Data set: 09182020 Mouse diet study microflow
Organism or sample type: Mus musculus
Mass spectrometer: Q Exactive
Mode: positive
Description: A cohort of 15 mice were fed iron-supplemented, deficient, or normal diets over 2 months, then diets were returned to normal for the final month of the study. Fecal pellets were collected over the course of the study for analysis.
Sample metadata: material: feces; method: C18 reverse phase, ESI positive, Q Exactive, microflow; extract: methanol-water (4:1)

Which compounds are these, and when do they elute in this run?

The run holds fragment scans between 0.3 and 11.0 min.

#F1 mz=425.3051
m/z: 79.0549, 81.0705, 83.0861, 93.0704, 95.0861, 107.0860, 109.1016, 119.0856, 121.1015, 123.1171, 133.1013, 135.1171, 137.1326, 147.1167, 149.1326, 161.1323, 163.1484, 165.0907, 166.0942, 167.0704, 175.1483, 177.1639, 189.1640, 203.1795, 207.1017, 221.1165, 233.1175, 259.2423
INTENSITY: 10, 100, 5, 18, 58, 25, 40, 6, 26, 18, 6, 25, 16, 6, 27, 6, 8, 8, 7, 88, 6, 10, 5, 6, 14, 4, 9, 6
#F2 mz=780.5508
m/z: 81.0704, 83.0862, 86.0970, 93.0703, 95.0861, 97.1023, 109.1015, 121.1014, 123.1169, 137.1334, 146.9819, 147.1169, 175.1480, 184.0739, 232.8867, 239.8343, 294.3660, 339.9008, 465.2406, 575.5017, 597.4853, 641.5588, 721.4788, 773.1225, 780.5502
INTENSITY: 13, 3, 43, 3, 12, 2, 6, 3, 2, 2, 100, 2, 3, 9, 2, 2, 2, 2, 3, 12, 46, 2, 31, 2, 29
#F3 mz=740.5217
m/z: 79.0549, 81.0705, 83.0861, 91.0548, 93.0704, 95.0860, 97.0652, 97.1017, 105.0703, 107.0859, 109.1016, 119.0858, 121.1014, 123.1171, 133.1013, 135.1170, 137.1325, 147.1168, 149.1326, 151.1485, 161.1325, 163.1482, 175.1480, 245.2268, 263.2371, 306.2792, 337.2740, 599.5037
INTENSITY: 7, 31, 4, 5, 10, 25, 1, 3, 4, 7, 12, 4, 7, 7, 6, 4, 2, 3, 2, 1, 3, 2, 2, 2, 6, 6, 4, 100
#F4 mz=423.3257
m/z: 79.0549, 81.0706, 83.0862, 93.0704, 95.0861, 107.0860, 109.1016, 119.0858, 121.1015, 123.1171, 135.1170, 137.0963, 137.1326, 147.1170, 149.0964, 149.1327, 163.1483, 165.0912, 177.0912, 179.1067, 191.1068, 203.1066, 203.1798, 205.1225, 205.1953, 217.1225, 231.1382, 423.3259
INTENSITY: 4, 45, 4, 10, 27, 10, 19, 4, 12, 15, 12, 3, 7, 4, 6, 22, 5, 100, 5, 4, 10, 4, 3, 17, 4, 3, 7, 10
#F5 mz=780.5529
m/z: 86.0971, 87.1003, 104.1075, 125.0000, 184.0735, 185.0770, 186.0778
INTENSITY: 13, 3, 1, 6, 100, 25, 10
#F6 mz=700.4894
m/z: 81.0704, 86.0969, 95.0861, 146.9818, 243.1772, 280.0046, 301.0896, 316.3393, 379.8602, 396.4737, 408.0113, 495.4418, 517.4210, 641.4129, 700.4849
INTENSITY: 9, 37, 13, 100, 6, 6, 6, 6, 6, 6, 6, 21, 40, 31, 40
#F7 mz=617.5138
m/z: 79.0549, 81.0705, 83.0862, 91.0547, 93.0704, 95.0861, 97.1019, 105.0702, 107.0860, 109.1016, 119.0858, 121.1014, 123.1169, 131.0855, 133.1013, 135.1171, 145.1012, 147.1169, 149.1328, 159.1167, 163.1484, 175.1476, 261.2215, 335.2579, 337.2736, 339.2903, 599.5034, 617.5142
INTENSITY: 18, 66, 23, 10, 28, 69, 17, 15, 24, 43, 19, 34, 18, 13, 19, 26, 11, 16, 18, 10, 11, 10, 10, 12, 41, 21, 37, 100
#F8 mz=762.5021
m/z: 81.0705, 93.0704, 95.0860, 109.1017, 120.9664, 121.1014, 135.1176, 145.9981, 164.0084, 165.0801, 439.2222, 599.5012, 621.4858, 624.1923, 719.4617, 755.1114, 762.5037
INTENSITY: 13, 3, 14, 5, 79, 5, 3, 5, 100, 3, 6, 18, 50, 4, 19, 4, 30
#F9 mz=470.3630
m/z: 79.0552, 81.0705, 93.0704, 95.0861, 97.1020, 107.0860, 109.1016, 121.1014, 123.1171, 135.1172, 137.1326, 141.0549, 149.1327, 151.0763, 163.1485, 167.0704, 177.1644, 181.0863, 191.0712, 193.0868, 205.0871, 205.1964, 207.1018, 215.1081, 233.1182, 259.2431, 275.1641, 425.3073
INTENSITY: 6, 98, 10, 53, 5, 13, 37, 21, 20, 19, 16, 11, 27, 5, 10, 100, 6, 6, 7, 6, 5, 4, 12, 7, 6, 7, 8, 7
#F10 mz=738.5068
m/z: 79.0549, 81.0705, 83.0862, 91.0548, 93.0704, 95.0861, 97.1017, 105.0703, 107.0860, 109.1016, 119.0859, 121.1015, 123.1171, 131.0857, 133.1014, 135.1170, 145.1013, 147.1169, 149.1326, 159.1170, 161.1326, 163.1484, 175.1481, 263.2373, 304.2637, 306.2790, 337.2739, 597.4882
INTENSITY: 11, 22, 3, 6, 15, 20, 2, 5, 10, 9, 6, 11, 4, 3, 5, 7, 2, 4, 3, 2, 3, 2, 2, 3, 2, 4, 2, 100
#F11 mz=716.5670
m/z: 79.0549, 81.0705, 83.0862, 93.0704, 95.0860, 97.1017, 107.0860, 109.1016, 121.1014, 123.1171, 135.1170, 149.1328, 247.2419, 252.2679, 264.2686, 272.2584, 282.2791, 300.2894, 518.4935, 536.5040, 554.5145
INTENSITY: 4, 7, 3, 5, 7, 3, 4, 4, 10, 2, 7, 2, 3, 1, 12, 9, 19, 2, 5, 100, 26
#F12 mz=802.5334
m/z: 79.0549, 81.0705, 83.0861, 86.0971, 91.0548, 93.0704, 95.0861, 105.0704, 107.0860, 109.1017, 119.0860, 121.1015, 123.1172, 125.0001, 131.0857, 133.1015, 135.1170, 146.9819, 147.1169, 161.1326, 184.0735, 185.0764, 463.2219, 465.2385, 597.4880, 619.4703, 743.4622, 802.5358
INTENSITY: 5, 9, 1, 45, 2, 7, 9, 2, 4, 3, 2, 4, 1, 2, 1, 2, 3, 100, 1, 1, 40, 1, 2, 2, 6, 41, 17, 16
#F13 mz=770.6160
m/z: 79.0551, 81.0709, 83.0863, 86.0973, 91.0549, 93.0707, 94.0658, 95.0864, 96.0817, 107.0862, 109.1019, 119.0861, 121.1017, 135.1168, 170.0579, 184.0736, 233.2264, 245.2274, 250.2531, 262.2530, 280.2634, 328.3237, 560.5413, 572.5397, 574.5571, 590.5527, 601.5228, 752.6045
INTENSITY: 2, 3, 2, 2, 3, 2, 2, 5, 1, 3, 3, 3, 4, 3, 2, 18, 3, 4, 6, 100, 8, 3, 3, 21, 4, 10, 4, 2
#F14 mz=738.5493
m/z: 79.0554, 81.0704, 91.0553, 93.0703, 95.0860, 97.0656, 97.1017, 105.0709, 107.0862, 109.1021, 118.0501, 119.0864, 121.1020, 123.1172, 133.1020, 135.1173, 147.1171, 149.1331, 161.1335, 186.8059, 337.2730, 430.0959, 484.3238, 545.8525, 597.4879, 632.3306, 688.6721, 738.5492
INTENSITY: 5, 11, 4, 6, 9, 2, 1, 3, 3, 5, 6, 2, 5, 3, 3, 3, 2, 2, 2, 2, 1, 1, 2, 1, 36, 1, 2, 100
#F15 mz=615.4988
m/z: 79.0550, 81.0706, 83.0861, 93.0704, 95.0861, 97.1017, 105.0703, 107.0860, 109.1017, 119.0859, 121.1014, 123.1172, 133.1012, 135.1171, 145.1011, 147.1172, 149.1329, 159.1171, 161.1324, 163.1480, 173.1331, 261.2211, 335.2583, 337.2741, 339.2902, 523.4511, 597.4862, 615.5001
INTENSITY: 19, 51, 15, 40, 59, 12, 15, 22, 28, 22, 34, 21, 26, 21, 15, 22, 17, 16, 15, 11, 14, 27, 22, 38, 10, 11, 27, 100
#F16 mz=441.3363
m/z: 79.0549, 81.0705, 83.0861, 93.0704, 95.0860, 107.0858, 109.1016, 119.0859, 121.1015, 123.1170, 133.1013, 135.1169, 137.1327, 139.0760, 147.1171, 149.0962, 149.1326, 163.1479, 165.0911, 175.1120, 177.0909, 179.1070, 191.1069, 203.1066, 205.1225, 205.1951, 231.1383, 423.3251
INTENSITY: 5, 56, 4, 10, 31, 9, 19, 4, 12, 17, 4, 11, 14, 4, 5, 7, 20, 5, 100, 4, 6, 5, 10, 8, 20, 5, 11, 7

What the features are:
F1 (425.3051): Ion formula C28H41O3+; adduct and structure open. It comes off at 8.3 min.
Peak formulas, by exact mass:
- 259.2423 C19H31+
- 233.1175 C14H17O3+
- 207.1017 C12H15O3+
- 203.1795 C15H23+
- 189.1640 C14H21+
- 177.1639 C13H21+
- 175.1483 C13H19+
- 167.0704 C9H11O3+
- 165.0907 C10H13O2+
- 163.1484 C12H19+
- 161.1323 C12H17+
- 149.1326 C11H17+
- 147.1167 C11H15+
- 137.1326 C10H17+
- 135.1171 C10H15+
- 133.1013 C10H13+
- 123.1171 C9H15+
- 119.0856 C9H11+
- 109.1016 C8H13+
- 107.0860 C8H11+
- 95.0861 C7H11+
- 93.0704 C7H9+
- 83.0861 C6H11+
- 81.0705 C6H9+
- 79.0549 C6H7+
F2 (780.5508): C42H80NNaO8P+; most likely C42H80NO8P as [M+Na]+. No structure assigned. Class: Glycerophospholipids. It comes off at 9.1 min.
Peak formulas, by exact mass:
- 780.5502 C42H80NNaO8P+ precursor
- 721.4788 C39H71NaO8P+ loss of C3H9N
- 575.5017 C35H68NaO4+
- 146.9819 C2H5NaO4P+
- 109.1015 C8H13+
- 95.0861 C7H11+
- 86.0970 C5H12N+
- 81.0704 C6H9+
F3 (740.5217): Fragments are those of a phosphatidylethanolamine. Mass fits PE 36:4, C41H74NO8P, as [M+H]+. It comes off at 8.8 min.
Peak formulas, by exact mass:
- 599.5037 C39H67O4+
- 306.2792 C20H36NO+
- 263.2371 C18H31O+
- 135.1170 C10H15+
- 133.1013 C10H13+
- 123.1171 C9H15+
- 119.0858 C9H11+
- 109.1016 C8H13+
- 107.0859 C8H11+
- 95.0860 C7H11+
- 93.0704 C7H9+
- 91.0548 C7H7+
- 83.0861 C6H11+
- 81.0705 C6H9+
- 79.0549 C6H7+
F4 (423.3257): Ion formula C29H43O2+; adduct and structure open. It comes off at 8.3 min.
Peak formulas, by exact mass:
- 423.3259 C29H43O2+ precursor
- 231.1382 C15H19O2+
- 205.1225 C13H17O2+
- 191.1068 C12H15O2+
- 179.1067 C11H15O2+
- 177.0912 C11H13O2+
- 165.0912 C10H13O2+
- 163.1483 C12H19+
- 149.1327 C11H17+
- 149.0964 C10H13O+
- 137.1326 C10H17+
- 135.1170 C10H15+
- 123.1171 C9H15+
- 119.0858 C9H11+
- 109.1016 C8H13+
- 107.0860 C8H11+
- 95.0861 C7H11+
- 93.0704 C7H9+
- 81.0706 C6H9+
- 79.0549 C6H7+
Possible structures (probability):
- 30% Vatiquinone, CC(C)=CCCC(C)=CCCC(C)=CCCC(C)(O)CCC1=C(C)C(=O)C(C)=C(C)C1=O as [M+H-H2O]+
- 10% CC(C)=CCCC(C)=CC=CC(C)=CCCC1(C)CCc2c(C)c(O)c(C)c(C)c2O1 as [M+H]+
- 60% something else
F5 (780.5529): PC 36:5, C44H78NO8P, [M+H]+; phosphatidylcholine by its class-specific fragments. It comes off at 8.4 min.
Peak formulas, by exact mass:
- 184.0735 C5H15NO4P+
- 125.0000 C2H6O4P+
- 86.0971 C5H12N+
F6 (700.4894): C36H72NNaO8P+; most likely C36H72NO8P as [M+Na]+. No structure assigned. It comes off at 8.4 min.
Peak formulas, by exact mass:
- 700.4849 C36H72NNaO8P+ precursor
- 495.4418 C31H59O4+
- 146.9818 C2H5NaO4P+
- 95.0861 C7H11+
- 86.0969 C5H12N+
- 81.0704 C6H9+
F7 (617.5138): Ion formula probably C39H69O5+. It comes off at 9.1 min.
Peak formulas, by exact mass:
- 617.5142 C39H69O5+ precursor
- 599.5034 C39H67O4+ loss of H2O
- 339.2903 C21H39O3+
- 261.2215 C18H29O+
- 163.1484 C12H19+
- 159.1167 C12H15+
- 149.1328 C11H17+
- 147.1169 C11H15+
- 145.1012 C11H13+
- 135.1171 C10H15+
- 133.1013 C10H13+
- 131.0855 C10H11+
- 123.1169 C9H15+
- 119.0858 C9H11+
- 109.1016 C8H13+
- 107.0860 C8H11+
- 105.0702 C8H9+
- 97.1019 C7H13+
- 95.0861 C7H11+
- 93.0704 C7H9+
- 91.0547 C7H7+
- 83.0862 C6H11+
- 81.0705 C6H9+
- 79.0549 C6H7+
F8 (762.5021): C41H74NNaO8P+; most likely C41H74NO8P as [M+Na]+. No structure assigned. Class: Glycerophospholipids. It comes off at 8.7 min.
Peak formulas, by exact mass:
- 762.5037 C41H74NNaO8P+ precursor
- 621.4858 C39H66NaO4+
- 599.5012 C37H68NaO4+
- 439.2222 C21H37NaO6P+
- 164.0084 C2H8NNaO4P+
- 145.9981 C2H6NNaO3P+
- 109.1017 C8H13+
- 95.0860 C7H11+
- 81.0705 C6H9+
F9 (470.3630): Ion formula C30H48NO3+; adduct and structure open. It comes off at 8.3 min.
Peak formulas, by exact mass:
- 425.3073 C28H41O3+ loss of C2H7N
- 259.2431 C19H31+
- 233.1182 C14H17O3+
- 215.1081 C14H15O2+
- 207.1018 C12H15O3+
- 205.1964 C15H25+
- 205.0871 C12H13O3+
- 193.0868 C11H13O3+
- 191.0712 C11H11O3+
- 181.0863 C10H13O3+
- 177.1644 C13H21+
- 167.0704 C9H11O3+
- 163.1485 C12H19+
- 151.0763 C9H11O2+
- 149.1327 C11H17+
- 141.0549 C7H9O3+
- 137.1326 C10H17+
- 135.1172 C10H15+
- 123.1171 C9H15+
- 109.1016 C8H13+
- 107.0860 C8H11+
- 97.1020 C7H13+
- 95.0861 C7H11+
- 93.0704 C7H9+
- 81.0705 C6H9+
- 79.0552 C6H7+
F10 (738.5068): phosphatidylethanolamine; PE 36:5; C41H72NO8P; [M+H]+. It comes off at 8.4 min.
Peak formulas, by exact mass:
- 135.1170 C10H15+
- 133.1014 C10H13+
- 123.1171 C9H15+
- 119.0859 C9H11+
- 109.1016 C8H13+
- 107.0860 C8H11+
- 105.0703 C8H9+
- 95.0861 C7H11+
- 93.0704 C7H9+
- 91.0548 C7H7+
- 81.0705 C6H9+
- 79.0549 C6H7+
F11 (716.5670): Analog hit: HexCer 34:0;O4 | [M+H]+ | delta -18.0106 | -H2O. That gives C40H78NO9+. The link is tentative. It comes off at 8.6 min.
Peak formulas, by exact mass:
- 536.5040 C34H66NO3+
- 518.4935 C34H64NO2+
- 282.2791 C18H36NO+
- 272.2584 C16H34NO2+
- 264.2686 C18H34N+
- 247.2419 C18H31+
F12 (802.5334): Lipid PC 36:5 (C44H78NO8P, [M+Na]+); chains and positions are not fixed. It comes off at 8.4 min.
Peak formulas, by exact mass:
- 802.5358 C44H78NNaO8P+ precursor
- 743.4622 C41H69NaO8P+ loss of C3H9N
- 146.9819 C2H5NaO4P+
- 95.0861 C7H11+
- 93.0704 C7H9+
- 86.0971 C5H12N+
- 81.0705 C6H9+
- 79.0549 C6H7+
F13 (770.6160): C44H84NO9+; most likely C44H83NO9 as [M+H]+. No structure assigned. It comes off at 9.2 min.
Peak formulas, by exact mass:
- 590.5527 C38H72NO3+
- 262.2530 C18H32N+
- 250.2531 C17H32N+
- 184.0736 C9H12O4+•
- 95.0864 C7H11+
F14 (738.5493): Ion formula C40H77NNaO9+; adduct and structure open. This ion alone may not settle the call. It comes off at 8.6 min.
Peak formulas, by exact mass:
- 738.5492 C40H77NNaO9+ precursor
- 337.2730 C19H38NaO3+
- 161.1335 C12H17+
- 149.1331 C11H17+
- 147.1171 C11H15+
- 135.1173 C10H15+
- 133.1020 C10H13+
- 123.1172 C9H15+
- 119.0864 C9H11+
- 118.0501 C4H8NO3+
- 109.1021 C8H13+
- 107.0862 C8H11+
- 105.0709 C8H9+
- 97.0656 C6H9O+
- 95.0860 C7H11+
- 93.0703 C7H9+
- 91.0553 C7H7+
- 81.0704 C6H9+
- 79.0554 C6H7+
F15 (615.4988): C39H67O5+; most likely C39H66O5 as [M+H]+. No structure assigned. It comes off at 8.8 min.
Peak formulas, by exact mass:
- 615.5001 C39H67O5+ precursor
- 523.4511 C36H59O2+ loss of C3H8O3
- 339.2902 C21H39O3+
- 337.2741 C21H37O3+
- 335.2583 C21H35O3+
- 173.1331 C13H17+
- 163.1480 C12H19+
- 161.1324 C12H17+
- 159.1171 C12H15+
- 149.1329 C11H17+
- 147.1172 C11H15+
- 145.1011 C11H13+
- 135.1171 C10H15+
- 133.1012 C10H13+
- 123.1172 C9H15+
- 119.0859 C9H11+
- 109.1017 C8H13+
- 107.0860 C8H11+
- 105.0703 C8H9+
- 97.1017 C7H13+
- 95.0861 C7H11+
- 93.0704 C7H9+
- 83.0861 C6H11+
- 81.0706 C6H9+
- 79.0550 C6H7+
F16 (441.3363): Level 3: related to the [M+H]+ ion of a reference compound, CC(C)=CCCC(C)=CCCC(C)=CCC=C(C)CCc1cc(O)cc(O)c1O, with +C3H6 (+42.0470 Da). Formula C29H44O3, [M+H]+. The link is tentative. It comes off at 8.3 min.
Peak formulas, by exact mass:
- 231.1383 C15H19O2+
- 205.1225 C13H17O2+
- 203.1066 C13H15O2+
- 191.1069 C12H15O2+
- 179.1070 C11H15O2+
- 177.0909 C11H13O2+
- 165.0911 C10H13O2+
- 163.1479 C12H19+
- 149.1326 C11H17+
- 149.0962 C10H13O+
- 147.1171 C11H15+
- 137.1327 C10H17+
- 135.1169 C10H15+
- 133.1013 C10H13+
- 123.1170 C9H15+
- 119.0859 C9H11+
- 109.1016 C8H13+
- 107.0858 C8H11+
- 95.0860 C7H11+
- 93.0704 C7H9+
- 81.0705 C6H9+
